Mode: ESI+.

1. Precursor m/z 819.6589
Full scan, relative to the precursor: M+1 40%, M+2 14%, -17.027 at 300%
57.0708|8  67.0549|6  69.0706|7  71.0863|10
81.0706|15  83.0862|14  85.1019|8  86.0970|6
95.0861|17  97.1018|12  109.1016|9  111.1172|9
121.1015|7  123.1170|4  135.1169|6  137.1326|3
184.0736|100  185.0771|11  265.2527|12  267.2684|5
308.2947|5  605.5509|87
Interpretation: Ion C45H92N2O8P+, likely [M+NH4]+ of C45H88NO8P; structure open. It comes off at 1339 s. Energy setting: 30.
Peak assignments: 57.0708: C4H9+; 67.0549: C5H7+; 69.0706: C5H9+; 71.0863: C5H11+; 81.0706: C6H9+; 83.0862: C6H11+; 85.1019: C6H13+; 86.0970: C5H12N+; 95.0861: C7H11+; 97.1018: C7H13+; 109.1016: C8H13+; 111.1172: C8H15+; 121.1015: C9H13+; 123.1170: C9H15+; 135.1169: C10H15+; 184.0736: C5H15NO4P+; 265.2527: C18H33O+; 267.2684: C18H35O+; 308.2947: C20H38NO+; 605.5509: C39H73O4+

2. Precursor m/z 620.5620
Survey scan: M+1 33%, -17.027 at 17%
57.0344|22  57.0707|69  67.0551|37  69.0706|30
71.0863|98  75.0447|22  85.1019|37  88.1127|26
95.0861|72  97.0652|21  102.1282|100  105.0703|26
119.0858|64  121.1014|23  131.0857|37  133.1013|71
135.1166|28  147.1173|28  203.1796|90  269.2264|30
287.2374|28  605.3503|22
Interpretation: The ion is C39H74NO4+. It comes off at 1340 s. Energy setting: 30.
Peak assignments: 57.0344: C3H5O+; 57.0707: C4H9+; 67.0551: C5H7+; 69.0706: C5H9+; 71.0863: C5H11+; 75.0447: C3H7O2+; 85.1019: C6H13+; 95.0861: C7H11+; 97.0652: C6H9O+; 105.0703: C8H9+; 119.0858: C9H11+; 121.1014: C9H13+; 131.0857: C10H11+; 133.1013: C10H13+; 135.1166: C10H15+; 147.1173: C11H15+; 203.1796: C15H23+; 269.2264: C20H29+; 287.2374: C20H31O+

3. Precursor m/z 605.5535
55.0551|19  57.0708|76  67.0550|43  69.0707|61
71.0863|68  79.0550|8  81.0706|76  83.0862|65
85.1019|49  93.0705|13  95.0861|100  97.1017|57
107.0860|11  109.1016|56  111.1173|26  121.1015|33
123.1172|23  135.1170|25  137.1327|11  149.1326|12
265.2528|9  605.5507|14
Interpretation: Ion C39H73O4+, likely [M+H-H2O]+ of C39H74O5; structure open. It comes off at 1341 s. Energy setting: 30.
Peak assignments: 55.0551: C4H7+; 57.0708: C4H9+; 67.0550: C5H7+; 69.0707: C5H9+; 71.0863: C5H11+; 79.0550: C6H7+; 81.0706: C6H9+; 83.0862: C6H11+; 85.1019: C6H13+; 93.0705: C7H9+; 95.0861: C7H11+; 97.1017: C7H13+; 107.0860: C8H11+; 109.1016: C8H13+; 111.1173: C8H15+; 121.1015: C9H13+; 123.1172: C9H15+; 135.1170: C10H15+; 137.1327: C10H17+; 149.1326: C11H17+; 265.2528: C18H33O+; 605.5507: C39H73O4+ precursor

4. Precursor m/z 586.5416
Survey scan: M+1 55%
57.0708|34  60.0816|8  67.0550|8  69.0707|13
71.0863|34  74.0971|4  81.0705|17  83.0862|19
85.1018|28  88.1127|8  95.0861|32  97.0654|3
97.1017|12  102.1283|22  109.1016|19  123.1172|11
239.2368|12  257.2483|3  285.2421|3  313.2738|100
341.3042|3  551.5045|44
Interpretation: The ion is C35H72NO5+. It comes off at 1345 s. Energy setting: 30.
Peak assignments: 57.0708: C4H9+; 67.0550: C5H7+; 69.0707: C5H9+; 71.0863: C5H11+; 81.0705: C6H9+; 83.0862: C6H11+; 85.1018: C6H13+; 95.0861: C7H11+; 97.1017: C7H13+; 109.1016: C8H13+; 123.1172: C9H15+; 239.2368: C16H31O+; 313.2738: C19H37O3+; 551.5045: C35H67O4+

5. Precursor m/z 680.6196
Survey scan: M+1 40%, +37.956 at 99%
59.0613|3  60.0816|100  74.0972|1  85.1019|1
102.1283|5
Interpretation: Not annotated. It comes off at 1347 s. Energy setting: 30.

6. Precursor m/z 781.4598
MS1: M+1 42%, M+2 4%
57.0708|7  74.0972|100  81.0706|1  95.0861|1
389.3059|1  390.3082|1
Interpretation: No annotation. It comes off at 1354 s. Energy setting: 30.

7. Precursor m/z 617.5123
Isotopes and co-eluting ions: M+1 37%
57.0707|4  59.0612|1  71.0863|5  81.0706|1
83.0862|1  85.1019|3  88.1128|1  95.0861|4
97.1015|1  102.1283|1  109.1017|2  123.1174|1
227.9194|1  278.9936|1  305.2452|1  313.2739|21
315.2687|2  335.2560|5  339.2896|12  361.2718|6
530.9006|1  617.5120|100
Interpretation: Tentative composition C37H70NaO5+. It comes off at 1354 s. Energy setting: 30.
Peak assignments: 57.0707: C4H9+; 71.0863: C5H11+; 81.0706: C6H9+; 83.0862: C6H11+; 85.1019: C6H13+; 95.0861: C7H11+; 97.1015: C7H13+; 109.1017: C8H13+; 123.1174: C9H15+; 305.2452: C18H34NaO2+; 313.2739: C19H37O3+; 315.2687: C22H35O+; 335.2560: C19H36NaO3+; 339.2896: C21H39O3+; 361.2718: C21H38NaO3+; 617.5120: C37H70NaO5+ precursor

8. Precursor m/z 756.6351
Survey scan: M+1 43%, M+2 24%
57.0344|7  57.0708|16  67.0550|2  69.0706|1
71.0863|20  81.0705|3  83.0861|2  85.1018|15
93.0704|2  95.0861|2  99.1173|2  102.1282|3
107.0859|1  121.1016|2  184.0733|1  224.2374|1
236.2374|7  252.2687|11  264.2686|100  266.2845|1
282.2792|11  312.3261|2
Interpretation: Level 3: HexCer 18:1;O2/20:0 | C44H85NO8 | [M+H]+. Double-bond positions are not determined. It comes off at 1354 s. Energy setting: 30.
Peak assignments: 57.0344: C3H5O+; 57.0708: C4H9+; 71.0863: C5H11+; 85.1018: C6H13+; 236.2374: C16H30N+; 252.2687: C17H34N+; 264.2686: C18H34N+; 282.2792: C18H36NO+

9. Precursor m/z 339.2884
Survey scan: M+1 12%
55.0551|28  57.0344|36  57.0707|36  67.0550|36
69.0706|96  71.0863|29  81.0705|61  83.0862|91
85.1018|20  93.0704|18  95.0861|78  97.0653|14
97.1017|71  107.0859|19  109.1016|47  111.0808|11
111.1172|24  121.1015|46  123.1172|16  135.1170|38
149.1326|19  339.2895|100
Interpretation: The ion is C21H39O3+. It comes off at 1354 s. Energy setting: 30.
Peak assignments: 55.0551: C4H7+; 57.0344: C3H5O+; 57.0707: C4H9+; 67.0550: C5H7+; 69.0706: C5H9+; 71.0863: C5H11+; 81.0705: C6H9+; 83.0862: C6H11+; 85.1018: C6H13+; 93.0704: C7H9+; 95.0861: C7H11+; 97.0653: C6H9O+; 97.1017: C7H13+; 107.0859: C8H11+; 109.1016: C8H13+; 111.0808: C7H11O+; 111.1172: C8H15+; 121.1015: C9H13+; 123.1172: C9H15+; 135.1170: C10H15+; 149.1326: C11H17+; 339.2895: C21H39O3+ precursor

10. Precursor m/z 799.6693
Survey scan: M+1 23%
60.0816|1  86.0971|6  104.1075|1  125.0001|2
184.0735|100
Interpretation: Lipid: SM 41:2;O2 (C46H91N2O6P, [M+H]+). Sum composition; the individual chains are not resolved. It comes off at 1357 s. Energy setting: 30.
Peak assignments: 86.0971: C5H12N+; 184.0735: C5H15NO4P+

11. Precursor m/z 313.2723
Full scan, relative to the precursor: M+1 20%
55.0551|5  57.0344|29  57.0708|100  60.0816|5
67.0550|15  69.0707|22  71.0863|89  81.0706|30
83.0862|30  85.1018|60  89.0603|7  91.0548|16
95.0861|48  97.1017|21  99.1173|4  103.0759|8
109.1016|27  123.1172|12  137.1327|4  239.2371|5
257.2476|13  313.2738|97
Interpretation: The ion is C19H37O3+. May be an in-source fragment. It comes off at 1357 s. Energy setting: 30.
Peak assignments: 55.0551: C4H7+; 57.0344: C3H5O+; 57.0708: C4H9+; 67.0550: C5H7+; 69.0707: C5H9+; 71.0863: C5H11+; 81.0706: C6H9+; 83.0862: C6H11+; 85.1018: C6H13+; 91.0548: C7H7+; 95.0861: C7H11+; 97.1017: C7H13+; 99.1173: C7H15+; 103.0759: C5H11O2+; 109.1016: C8H13+; 123.1172: C9H15+; 137.1327: C10H17+; 239.2371: C16H31O+; 257.2476: C16H33O2+; 313.2738: C19H37O3+ precursor

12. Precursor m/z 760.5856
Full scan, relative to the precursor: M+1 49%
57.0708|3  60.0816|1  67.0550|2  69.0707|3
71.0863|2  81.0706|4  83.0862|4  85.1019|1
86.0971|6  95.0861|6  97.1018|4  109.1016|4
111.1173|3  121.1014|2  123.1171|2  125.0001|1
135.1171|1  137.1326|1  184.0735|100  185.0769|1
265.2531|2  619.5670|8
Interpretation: The ion is C42H83NO8P+. It comes off at 1358 s. Energy setting: 30.
Peak assignments: 81.0706: C6H9+; 83.0862: C6H11+; 86.0971: C5H12N+; 95.0861: C7H11+; 184.0735: C5H15NO4P+; 619.5670: C40H75O4+

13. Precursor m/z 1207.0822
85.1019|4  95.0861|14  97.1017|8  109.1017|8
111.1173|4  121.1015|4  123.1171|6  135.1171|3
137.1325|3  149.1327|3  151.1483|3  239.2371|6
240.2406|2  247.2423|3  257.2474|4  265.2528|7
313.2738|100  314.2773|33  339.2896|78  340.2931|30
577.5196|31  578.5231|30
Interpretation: Tentative composition C74H144NO10+. It comes off at 1358 s. Energy setting: 30.
Peak assignments: 85.1019: C6H13+; 95.0861: C7H11+; 97.1017: C7H13+; 109.1017: C8H13+; 121.1015: C9H13+; 123.1171: C9H15+; 239.2371: C16H31O+; 257.2474: C16H33O2+; 265.2528: C18H33O+; 313.2738: C19H37O3+; 339.2896: C21H39O3+

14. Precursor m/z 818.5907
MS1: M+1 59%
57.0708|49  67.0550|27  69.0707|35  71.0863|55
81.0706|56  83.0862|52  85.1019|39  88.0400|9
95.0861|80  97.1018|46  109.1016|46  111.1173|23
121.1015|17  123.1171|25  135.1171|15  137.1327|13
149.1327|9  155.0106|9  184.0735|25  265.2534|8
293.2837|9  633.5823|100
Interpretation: PS 38:1, C44H84NO10P, [M+H]+; phosphatidylserine by its class-specific fragments. Only the total of carbons and double bonds is known. It comes off at 1358 s. Energy setting: 30.
Peak assignments: 57.0708: C4H9+; 67.0550: C5H7+; 69.0707: C5H9+; 71.0863: C5H11+; 81.0706: C6H9+; 83.0862: C6H11+; 85.1019: C6H13+; 88.0400: C3H6NO2+; 95.0861: C7H11+; 97.1018: C7H13+; 109.1016: C8H13+; 111.1173: C8H15+; 121.1015: C9H13+; 123.1171: C9H15+; 135.1171: C10H15+; 137.1327: C10H17+; 149.1327: C11H17+; 155.0106: C3H8O5P+; 265.2534: C18H33O+; 293.2837: C20H37O+; 633.5823: C41H77O4+

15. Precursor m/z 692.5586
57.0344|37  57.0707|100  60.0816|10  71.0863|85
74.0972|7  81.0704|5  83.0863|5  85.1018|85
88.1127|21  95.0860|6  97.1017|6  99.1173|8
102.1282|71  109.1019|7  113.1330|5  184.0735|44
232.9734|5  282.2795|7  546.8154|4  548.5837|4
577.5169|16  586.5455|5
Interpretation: Ion C38H79NO7P+, likely [M+H]+ of C38H78NO7P; structure open. Likely class: Glycerophospholipids. It comes off at 1366 s. Energy setting: 30.
Peak assignments: 57.0344: C3H5O+; 57.0707: C4H9+; 60.0816: C3H10N+; 71.0863: C5H11+; 74.0972: C4H12N+; 81.0704: C6H9+; 83.0863: C6H11+; 85.1018: C6H13+; 88.1127: C5H14N+; 95.0860: C7H11+; 97.1017: C7H13+; 99.1173: C7H15+; 102.1282: C6H16N+; 109.1019: C8H13+; 113.1330: C8H17+; 184.0735: C5H15NO4P+; 282.2795: C18H36NO+; 577.5169: C37H69O4+

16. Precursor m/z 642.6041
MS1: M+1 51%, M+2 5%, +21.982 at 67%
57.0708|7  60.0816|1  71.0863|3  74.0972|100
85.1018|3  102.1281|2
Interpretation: The ion is C39H80NO5+. It comes off at 1366 s. Energy setting: 30.
Peak assignments: 57.0708: C4H9+

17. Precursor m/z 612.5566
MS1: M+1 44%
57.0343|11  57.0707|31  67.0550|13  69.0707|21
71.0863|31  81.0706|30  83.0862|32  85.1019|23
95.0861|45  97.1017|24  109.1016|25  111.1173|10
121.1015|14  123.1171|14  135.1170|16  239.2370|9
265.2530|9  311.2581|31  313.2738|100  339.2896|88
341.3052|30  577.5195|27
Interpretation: diacylglycerol; DG 34:1; C37H70O5; [M+NH4]+. Only the total of carbons and double bonds is known. It comes off at 1369 s. Energy setting: 30.
Peak assignments: 57.0343: C3H5O+; 57.0707: C4H9+; 67.0550: C5H7+; 69.0707: C5H9+; 71.0863: C5H11+; 81.0706: C6H9+; 83.0862: C6H11+; 85.1019: C6H13+; 95.0861: C7H11+; 97.1017: C7H13+; 109.1016: C8H13+; 111.1173: C8H15+; 121.1015: C9H13+; 123.1171: C9H15+; 135.1170: C10H15+; 239.2370: C16H31O+; 265.2530: C18H33O+; 311.2581: C19H35O3+; 313.2738: C19H37O3+; 339.2896: C21H39O3+; 341.3052: C21H41O3+; 577.5195: C37H69O4+

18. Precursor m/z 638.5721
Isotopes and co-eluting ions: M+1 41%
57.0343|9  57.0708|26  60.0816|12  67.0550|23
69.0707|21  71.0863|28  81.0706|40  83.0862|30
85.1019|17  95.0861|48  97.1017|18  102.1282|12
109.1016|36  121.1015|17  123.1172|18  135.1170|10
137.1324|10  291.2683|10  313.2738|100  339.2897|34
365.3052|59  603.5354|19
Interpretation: The ion is C39H76NO5+. It comes off at 1369 s. Energy setting: 30.
Peak assignments: 57.0343: C3H5O+; 57.0708: C4H9+; 67.0550: C5H7+; 69.0707: C5H9+; 71.0863: C5H11+; 81.0706: C6H9+; 83.0862: C6H11+; 85.1019: C6H13+; 95.0861: C7H11+; 97.1017: C7H13+; 109.1016: C8H13+; 121.1015: C9H13+; 123.1172: C9H15+; 135.1170: C10H15+; 137.1324: C10H17+; 291.2683: C20H35O+; 313.2738: C19H37O3+; 339.2897: C21H39O3+; 365.3052: C23H41O3+; 603.5354: C39H71O4+

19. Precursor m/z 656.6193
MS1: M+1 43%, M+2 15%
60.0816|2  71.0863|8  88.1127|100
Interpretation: The ion is C40H82NO5+. It comes off at 1369 s. Energy setting: 30.
Peak assignments: 71.0863: C5H11+; 88.1127: C5H14N+

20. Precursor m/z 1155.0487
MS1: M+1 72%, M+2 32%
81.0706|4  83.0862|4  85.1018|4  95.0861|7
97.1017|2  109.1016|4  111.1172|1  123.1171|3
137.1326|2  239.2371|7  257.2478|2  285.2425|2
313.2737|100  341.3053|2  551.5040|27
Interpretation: Tentative composition C70H140NO10+. It comes off at 1369 s. Energy setting: 30.
Peak assignments: 95.0861: C7H11+; 109.1016: C8H13+; 239.2371: C16H31O+; 313.2737: C19H37O3+

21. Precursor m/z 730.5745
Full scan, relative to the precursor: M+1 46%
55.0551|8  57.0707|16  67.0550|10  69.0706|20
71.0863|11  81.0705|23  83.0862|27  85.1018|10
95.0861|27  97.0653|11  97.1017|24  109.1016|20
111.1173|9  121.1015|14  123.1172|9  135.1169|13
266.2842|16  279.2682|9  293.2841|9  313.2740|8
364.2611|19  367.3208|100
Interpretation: The ion is C41H81NO7P+. It comes off at 1375 s. Energy setting: 30.
Peak assignments: 55.0551: C4H7+; 57.0707: C4H9+; 67.0550: C5H7+; 69.0706: C5H9+; 71.0863: C5H11+; 81.0705: C6H9+; 83.0862: C6H11+; 85.1018: C6H13+; 95.0861: C7H11+; 97.0653: C6H9O+; 97.1017: C7H13+; 109.1016: C8H13+; 111.1173: C8H15+; 121.1015: C9H13+; 123.1172: C9H15+; 135.1169: C10H15+; 266.2842: C18H36N+; 279.2682: C19H35O+; 293.2841: C20H37O+; 313.2740: C19H37O3+; 364.2611: C18H39NO4P+; 367.3208: C23H43O3+

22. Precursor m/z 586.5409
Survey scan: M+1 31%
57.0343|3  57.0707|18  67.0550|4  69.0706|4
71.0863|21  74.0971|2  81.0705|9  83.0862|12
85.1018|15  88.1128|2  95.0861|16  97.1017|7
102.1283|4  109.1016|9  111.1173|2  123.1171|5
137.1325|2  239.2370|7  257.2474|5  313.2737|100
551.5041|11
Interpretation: Level 3: DG 16:0_16:0 | C35H68O5 | [M+NH4]+. Branching and the place of the chain on the backbone are not determined. It comes off at 1378 s. Energy setting: 30.
Peak assignments: 57.0707: C4H9+; 71.0863: C5H11+; 81.0705: C6H9+; 83.0862: C6H11+; 85.1018: C6H13+; 95.0861: C7H11+; 97.1017: C7H13+; 102.1283: C6H16N+; 109.1016: C8H13+; 123.1171: C9H15+; 239.2370: C16H31O+; 257.2474: C16H33O2+; 313.2737: C19H37O3+; 551.5041: C35H67O4+

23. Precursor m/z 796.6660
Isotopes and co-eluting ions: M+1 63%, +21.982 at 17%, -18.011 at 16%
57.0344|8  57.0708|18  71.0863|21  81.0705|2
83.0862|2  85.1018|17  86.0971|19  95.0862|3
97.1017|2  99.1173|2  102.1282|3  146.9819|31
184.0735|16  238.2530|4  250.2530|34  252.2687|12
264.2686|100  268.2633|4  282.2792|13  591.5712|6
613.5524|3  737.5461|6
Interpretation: Fragments are those of a hexosylceramide. Mass fits HexCer 41:2;O2, C47H89NO8, as [M+H]+. It comes off at 1379 s. Energy setting: 30.
Peak assignments: 57.0344: C3H5O+; 57.0708: C4H9+; 71.0863: C5H11+; 85.1018: C6H13+; 238.2530: C16H32N+; 250.2530: C17H32N+; 252.2687: C17H34N+; 264.2686: C18H34N+; 268.2633: C17H34NO+; 282.2792: C18H36NO+; 591.5712: C39H75O3+

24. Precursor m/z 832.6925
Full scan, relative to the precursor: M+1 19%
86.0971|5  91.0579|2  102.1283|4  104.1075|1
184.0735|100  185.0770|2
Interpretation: Unassigned. It comes off at 1379 s. Energy setting: 30.

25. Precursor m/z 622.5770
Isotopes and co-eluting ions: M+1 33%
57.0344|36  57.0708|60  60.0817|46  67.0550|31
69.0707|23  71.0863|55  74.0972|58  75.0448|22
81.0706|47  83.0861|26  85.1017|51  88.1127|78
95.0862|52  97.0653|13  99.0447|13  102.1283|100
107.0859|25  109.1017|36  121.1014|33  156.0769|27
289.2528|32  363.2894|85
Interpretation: The ion is C39H76NO4+. It comes off at 1383 s. Energy setting: 30.
Peak assignments: 57.0344: C3H5O+; 57.0708: C4H9+; 67.0550: C5H7+; 69.0707: C5H9+; 71.0863: C5H11+; 75.0448: C3H7O2+; 81.0706: C6H9+; 83.0861: C6H11+; 85.1017: C6H13+; 95.0862: C7H11+; 97.0653: C6H9O+; 99.0447: C5H7O2+; 107.0859: C8H11+; 109.1017: C8H13+; 121.1014: C9H13+; 289.2528: C20H33O+

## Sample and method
Species: Homo sapiens
Instrument: Thermo Q Exactive Orbitrap
Preparation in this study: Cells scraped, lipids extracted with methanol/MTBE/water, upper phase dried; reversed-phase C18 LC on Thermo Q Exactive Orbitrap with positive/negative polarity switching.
Strain: MiaPaCa-2
Extract: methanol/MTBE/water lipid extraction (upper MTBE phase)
Material: pancreatic cancer cells
Sample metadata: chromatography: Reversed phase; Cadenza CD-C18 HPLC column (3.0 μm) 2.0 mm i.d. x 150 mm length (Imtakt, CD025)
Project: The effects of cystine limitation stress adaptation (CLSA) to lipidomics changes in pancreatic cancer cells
